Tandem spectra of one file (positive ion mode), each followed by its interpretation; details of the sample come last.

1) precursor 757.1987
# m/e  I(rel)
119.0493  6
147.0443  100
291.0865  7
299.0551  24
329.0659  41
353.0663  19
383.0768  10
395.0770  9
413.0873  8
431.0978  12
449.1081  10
Level 3: C36H36O18 | [M+H]+ | Isoorientin-2''-O-(6'''-(E)-P-coumaroyl)-glucoside or isomer | O=C(C=Cc1ccc(O)cc1)OCC1OC(OC2C(c3c(O)cc4oc(-c5ccc(O)c(O)c5)cc(=O)c4c3O)OC(CO)C(O)C2O)C(O)C(O)C1O. Belongs to Flavonoids. tR 2.4 min.
Peak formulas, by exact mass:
147.0443 = C9H7O2+
291.0865 = C15H15O6+
299.0551 = C16H11O6+
329.0659 = C17H13O7+
353.0663 = C19H13O7+
383.0768 = C20H15O8+
413.0873 = C21H17O9+
449.1081 = C21H21O11+

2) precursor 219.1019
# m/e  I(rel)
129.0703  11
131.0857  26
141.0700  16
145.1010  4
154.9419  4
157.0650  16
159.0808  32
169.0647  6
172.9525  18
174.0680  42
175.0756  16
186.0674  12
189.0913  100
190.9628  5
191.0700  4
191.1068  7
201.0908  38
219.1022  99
Composition C13H15O3+; not identified further. tR 2.5 min.
Peak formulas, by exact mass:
129.0703 = C10H9+
131.0857 = C10H11+
141.0700 = C11H9+
145.1010 = C11H13+
157.0650 = C11H9O+
159.0808 = C11H11O+
169.0647 = C12H9O+
174.0680 = C11H10O2+•
175.0756 = C11H11O2+
186.0674 = C12H10O2+•
189.0913 = C12H13O2+
191.0700 = C11H11O3+
191.1068 = C12H15O2+
201.0908 = C13H13O2+
219.1022 = precursor

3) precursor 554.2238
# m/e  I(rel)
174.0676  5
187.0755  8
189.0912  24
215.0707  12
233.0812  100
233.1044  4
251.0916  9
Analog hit: Isolariciresinol 9'-O-glucoside | COc1cc(C2c3cc(O)c(OC)cc3CC(CO)C2COC2OC(CO)C(O)C(O)C2O)ccc1O | [M+NH4]+ | delta +13.9793 | +O -H2. Ion C26H36NO12+, neutral C26H32O12. The formula is firmer than the structure. tR 2.5 min.
Peak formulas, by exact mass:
187.0755 = C12H11O2+
189.0912 = C12H13O2+
215.0707 = C13H11O3+
233.0812 = C13H13O4+
251.0916 = C13H15O5+

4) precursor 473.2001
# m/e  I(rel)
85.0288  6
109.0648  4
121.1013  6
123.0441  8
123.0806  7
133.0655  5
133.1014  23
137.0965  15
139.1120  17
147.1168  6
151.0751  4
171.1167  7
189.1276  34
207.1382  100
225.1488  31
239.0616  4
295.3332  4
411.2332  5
Ion C22H33O11+, likely [M+H]+ of C22H32O11; structure open. tR 2.5 min.
Peak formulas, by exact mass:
85.0288 = C4H5O2+
109.0648 = C7H9O+
121.1013 = C9H13+
123.0441 = C7H7O2+
123.0806 = C8H11O+
133.0655 = C9H9O+
133.1014 = C10H13+
137.0965 = C9H13O+
139.1120 = C9H15O+
147.1168 = C11H15+
151.0751 = C9H11O2+
171.1167 = C13H15+
189.1276 = C13H17O+
207.1382 = C13H19O2+
225.1488 = C13H21O3+

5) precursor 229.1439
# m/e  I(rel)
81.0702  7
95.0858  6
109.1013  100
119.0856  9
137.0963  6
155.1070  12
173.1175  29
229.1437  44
Ion C12H21O4+, likely [M+H]+ of C12H20O4; structure open. tR 2.6 min.
Peak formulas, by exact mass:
81.0702 = C6H9+
95.0858 = C7H11+
109.1013 = C8H13+
119.0856 = C9H11+
137.0963 = C9H13O+
155.1070 = C9H15O2+
173.1175 = C9H17O3+
229.1437 = precursor

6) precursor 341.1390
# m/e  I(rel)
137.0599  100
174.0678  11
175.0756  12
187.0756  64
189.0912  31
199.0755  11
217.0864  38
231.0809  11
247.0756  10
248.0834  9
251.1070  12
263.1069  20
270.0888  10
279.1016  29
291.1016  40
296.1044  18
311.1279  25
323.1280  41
Composition C20H21O5+; not identified further. tR 2.6 min.
Peak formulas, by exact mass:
137.0599 = C8H9O2+
174.0678 = C11H10O2+•
175.0756 = C11H11O2+
187.0756 = C12H11O2+
189.0912 = C12H13O2+
199.0755 = C13H11O2+
217.0864 = C13H13O3+
231.0809 = C17H11O+
247.0756 = C17H11O2+
251.1070 = C17H15O2+
263.1069 = C18H15O2+
279.1016 = C18H15O3+
291.1016 = C19H15O3+
296.1044 = C18H16O4+•
311.1279 = C19H19O4+
323.1280 = C20H19O4+

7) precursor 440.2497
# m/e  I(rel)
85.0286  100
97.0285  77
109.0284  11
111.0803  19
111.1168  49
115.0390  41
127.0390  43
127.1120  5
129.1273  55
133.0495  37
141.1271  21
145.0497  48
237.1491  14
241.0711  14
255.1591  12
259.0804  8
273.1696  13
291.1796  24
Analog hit: 3-Hexenylvicianoside | CCC=CCCOC1OC(COC2OCC(O)C(O)C2O)C(O)C(O)C1O | [M+NH4]+ | delta +28.0313 | +C2H4. That gives C19H34O10 ([M+NH4]+). The link is tentative. tR 2.7 min.
Peak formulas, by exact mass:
85.0286 = C4H5O2+
97.0285 = C5H5O2+
109.0284 = C6H5O2+
111.0803 = C7H11O+
111.1168 = C8H15+
115.0390 = C5H7O3+
127.0390 = C6H7O3+
129.1273 = C8H17O+
133.0495 = C5H9O4+
145.0497 = C6H9O4+
237.1491 = C14H21O3+
241.0711 = C11H13O6+
273.1696 = C14H25O5+
291.1796 = C14H27O6+

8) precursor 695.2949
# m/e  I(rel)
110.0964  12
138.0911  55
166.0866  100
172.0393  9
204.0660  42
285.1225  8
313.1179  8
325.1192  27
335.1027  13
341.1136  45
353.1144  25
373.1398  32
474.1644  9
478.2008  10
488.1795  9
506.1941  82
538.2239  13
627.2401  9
Ion C35H43N4O11+, likely [M+H]+ of C35H42N4O11; structure open. Class: Tetrapyrroles and derivatives. tR 2.7 min.
Peak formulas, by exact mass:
110.0964 = C7H12N+
138.0911 = C8H12NO+
166.0866 = C9H12NO2+
172.0393 = C10H6NO2+
204.0660 = C11H10NO3+
285.1225 = C16H17N2O3+
313.1179 = C17H17N2O4+
325.1192 = C18H17N2O4+
335.1027 = C19H15N2O4+
341.1136 = C18H17N2O5+
353.1144 = C19H17N2O5+
373.1398 = C19H21N2O6+
538.2239 = C33H32NO6+

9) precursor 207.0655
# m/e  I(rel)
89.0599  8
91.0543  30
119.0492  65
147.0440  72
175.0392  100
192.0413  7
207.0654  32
Composition C11H11O4+; not identified further. Class: Cinnamic acids and derivatives. tR 2.7 min.
Peak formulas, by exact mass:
91.0543 = C7H7+
119.0492 = C8H7O+
147.0440 = C9H7O2+
175.0392 = C10H7O3+
207.0654 = precursor

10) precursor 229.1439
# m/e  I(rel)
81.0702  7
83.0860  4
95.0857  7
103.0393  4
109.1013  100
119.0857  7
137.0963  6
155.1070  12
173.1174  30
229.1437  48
Composition C12H21O4+; not identified further. tR 2.8 min.
Peak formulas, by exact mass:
81.0702 = C6H9+
83.0860 = C6H11+
95.0857 = C7H11+
103.0393 = C4H7O3+
109.1013 = C8H13+
119.0857 = C9H11+
137.0963 = C9H13O+
155.1070 = C9H15O2+
173.1174 = C9H17O3+
229.1437 = precursor

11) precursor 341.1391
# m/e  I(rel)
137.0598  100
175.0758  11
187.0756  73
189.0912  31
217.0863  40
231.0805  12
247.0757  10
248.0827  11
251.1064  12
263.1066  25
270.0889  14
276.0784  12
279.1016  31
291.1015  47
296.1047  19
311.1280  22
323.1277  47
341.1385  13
Composition C20H21O5+; not identified further. tR 2.8 min.
Peak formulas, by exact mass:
137.0598 = C8H9O2+
175.0758 = C11H11O2+
187.0756 = C12H11O2+
189.0912 = C12H13O2+
217.0863 = C13H13O3+
231.0805 = C17H11O+
247.0757 = C17H11O2+
248.0827 = C17H12O2+•
251.1064 = C17H15O2+
263.1066 = C18H15O2+
270.0889 = C16H14O4+•
276.0784 = C18H12O3+•
279.1016 = C18H15O3+
291.1015 = C19H15O3+
296.1047 = C18H16O4+•
311.1280 = C19H19O4+
323.1277 = C20H19O4+
341.1385 = precursor

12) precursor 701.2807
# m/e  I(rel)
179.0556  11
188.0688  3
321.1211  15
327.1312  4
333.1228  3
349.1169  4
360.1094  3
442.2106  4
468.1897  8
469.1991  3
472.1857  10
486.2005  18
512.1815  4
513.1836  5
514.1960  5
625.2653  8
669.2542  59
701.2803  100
Ion C35H42N4NaO10+, likely [M+Na]+ of C35H42N4O10; structure open. Class: Tetrapyrroles and derivatives. tR 2.8 min.
Structure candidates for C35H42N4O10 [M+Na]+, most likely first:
Hv-NCC-1, COC(=O)C1C(=O)c2c([nH]c(Cc3[nH]c(C=O)c(C)c3CCO)c2C)C1c1[nH]c(CC2NC(=O)C(C(O)CO)=C2C)c(C)c1CCC(=O)O 40%
not listed 60%
Peak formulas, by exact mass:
188.0688 = C9H11NNaO2+
321.1211 = C17H18N2NaO3+
333.1228 = C20H17N2O3+
349.1169 = C18H18N2NaO4+
360.1094 = C18H18NO7+
442.2106 = C25H29N3NaO3+
468.1897 = C26H27N3NaO4+
486.2005 = C26H29N3NaO5+
669.2542 = C34H38N4NaO9+
701.2803 = precursor

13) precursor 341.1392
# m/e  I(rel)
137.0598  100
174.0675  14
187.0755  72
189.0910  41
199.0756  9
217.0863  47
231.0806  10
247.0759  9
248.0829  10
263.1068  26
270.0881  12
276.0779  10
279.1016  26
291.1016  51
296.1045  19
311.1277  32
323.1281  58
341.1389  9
Composition C20H21O5+; not identified further. tR 2.9 min.
Peak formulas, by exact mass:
137.0598 = C8H9O2+
174.0675 = C11H10O2+•
187.0755 = C12H11O2+
189.0910 = C12H13O2+
199.0756 = C13H11O2+
217.0863 = C13H13O3+
231.0806 = C17H11O+
247.0759 = C17H11O2+
248.0829 = C17H12O2+•
263.1068 = C18H15O2+
270.0881 = C16H14O4+•
276.0779 = C18H12O3+•
279.1016 = C18H15O3+
291.1016 = C19H15O3+
296.1045 = C18H16O4+•
311.1277 = C19H19O4+
323.1281 = C20H19O4+
341.1389 = precursor

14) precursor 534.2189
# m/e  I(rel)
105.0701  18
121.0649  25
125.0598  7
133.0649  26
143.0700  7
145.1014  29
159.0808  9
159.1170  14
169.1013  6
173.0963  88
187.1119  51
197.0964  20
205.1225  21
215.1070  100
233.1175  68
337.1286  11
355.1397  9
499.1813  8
Ion C23H36NO13+, likely [M+NH4]+ of C23H32O13; structure open. tR 3.0 min.
Peak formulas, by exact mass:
105.0701 = C8H9+
121.0649 = C8H9O+
125.0598 = C7H9O2+
133.0649 = C9H9O+
143.0700 = C7H11O3+
145.1014 = C11H13+
159.0808 = C11H11O+
159.1170 = C12H15+
169.1013 = C13H13+
173.0963 = C12H13O+
187.1119 = C13H15O+
197.0964 = C14H13O+
205.1225 = C13H17O2+
215.1070 = C14H15O2+
233.1175 = C14H17O3+
337.1286 = C17H21O7+
355.1397 = C17H23O8+
499.1813 = C23H31O12+

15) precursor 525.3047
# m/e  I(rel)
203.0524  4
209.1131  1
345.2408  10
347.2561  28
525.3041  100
Ion C26H46NaO9+, likely [M+Na]+ of C26H46O9; structure open. tR 3.0 min.
Peak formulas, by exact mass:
203.0524 = C6H12NaO6+
345.2408 = C20H34NaO3+
347.2561 = C20H36NaO3+
525.3041 = precursor

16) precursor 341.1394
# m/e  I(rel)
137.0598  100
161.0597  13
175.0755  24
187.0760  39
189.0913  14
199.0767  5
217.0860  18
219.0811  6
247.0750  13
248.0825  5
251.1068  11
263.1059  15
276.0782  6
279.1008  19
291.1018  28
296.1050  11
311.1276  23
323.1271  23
Composition C20H21O5+; not identified further. tR 3.0 min.
Peak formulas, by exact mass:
137.0598 = C8H9O2+
161.0597 = C10H9O2+
175.0755 = C11H11O2+
187.0760 = C12H11O2+
189.0913 = C12H13O2+
217.0860 = C13H13O3+
219.0811 = C16H11O+
247.0750 = C17H11O2+
251.1068 = C17H15O2+
263.1059 = C18H15O2+
279.1008 = C18H15O3+
291.1018 = C19H15O3+
296.1050 = C18H16O4+•
311.1276 = C19H19O4+
323.1271 = C20H19O4+

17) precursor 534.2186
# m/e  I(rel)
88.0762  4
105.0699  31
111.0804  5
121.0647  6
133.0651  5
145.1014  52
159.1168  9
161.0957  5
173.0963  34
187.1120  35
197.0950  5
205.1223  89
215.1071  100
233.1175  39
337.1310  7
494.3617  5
Ion C23H36NO13+, likely [M+NH4]+ of C23H32O13; structure open. tR 3.0 min.
Peak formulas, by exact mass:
105.0699 = C8H9+
111.0804 = C7H11O+
121.0647 = C8H9O+
133.0651 = C9H9O+
145.1014 = C11H13+
159.1168 = C12H15+
161.0957 = C11H13O+
173.0963 = C12H13O+
187.1120 = C13H15O+
205.1223 = C13H17O2+
215.1071 = C14H15O2+
233.1175 = C14H17O3+

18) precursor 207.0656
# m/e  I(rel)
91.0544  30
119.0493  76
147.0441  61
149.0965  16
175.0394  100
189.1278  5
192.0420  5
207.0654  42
Composition C11H11O4+; not identified further. Class: Cinnamic acids and derivatives. tR 3.1 min.
Peak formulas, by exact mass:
91.0544 = C7H7+
119.0493 = C8H7O+
147.0441 = C9H7O2+
175.0394 = C10H7O3+
207.0654 = precursor

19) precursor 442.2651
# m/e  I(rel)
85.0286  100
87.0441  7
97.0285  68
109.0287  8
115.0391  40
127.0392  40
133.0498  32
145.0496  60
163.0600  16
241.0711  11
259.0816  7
Level 2: 2-octoxy-6-[[(2S,3R,4S,5R)-3,4,5-trihydroxyoxan-2-yl]oxymethyl]oxane-3,4,5-triol | C19H36O10 | [M+NH4]+ | C(CCCC)CCCOC1OC(COC2OCC(O)C(O)C2O)C(O)C(O)C1O Regioisomers cannot be ruled out by MS2. Compound class: Fatty Acyls. tR 3.1 min.
Peak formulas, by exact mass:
85.0286 = C4H5O2+
87.0441 = C4H7O2+
97.0285 = C5H5O2+
109.0287 = C6H5O2+
115.0391 = C5H7O3+
127.0392 = C6H7O3+
133.0498 = C5H9O4+
145.0496 = C6H9O4+
163.0600 = C6H11O5+
241.0711 = C11H13O6+

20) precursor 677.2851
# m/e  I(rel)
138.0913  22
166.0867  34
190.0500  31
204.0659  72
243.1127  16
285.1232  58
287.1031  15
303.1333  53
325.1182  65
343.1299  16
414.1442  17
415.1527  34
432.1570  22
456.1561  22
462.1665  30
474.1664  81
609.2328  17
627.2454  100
Ion C35H41N4O10+, likely [M+H]+ of C35H40N4O10; structure open. Class: Tetrapyrroles and derivatives. tR 3.1 min.
Peak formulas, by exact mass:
138.0913 = C8H12NO+
166.0867 = C9H12NO2+
190.0500 = C10H8NO3+
204.0659 = C11H10NO3+
243.1127 = C14H15N2O2+
285.1232 = C16H17N2O3+
287.1031 = C15H15N2O4+
303.1333 = C16H19N2O4+
325.1182 = C18H17N2O4+
343.1299 = C18H19N2O5+
414.1442 = C24H20N3O4+
432.1570 = C24H22N3O5+
456.1561 = C26H22N3O5+
462.1665 = C25H24N3O6+
474.1664 = C26H24N3O6+
627.2454 = C34H35N4O8+

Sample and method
Species: Cucumis melo
Instrument: Q Exactive
Material: stem 1
Treatment: Pseudomonas 1606 and 3610 together
Data set: bacterized plants
Accession: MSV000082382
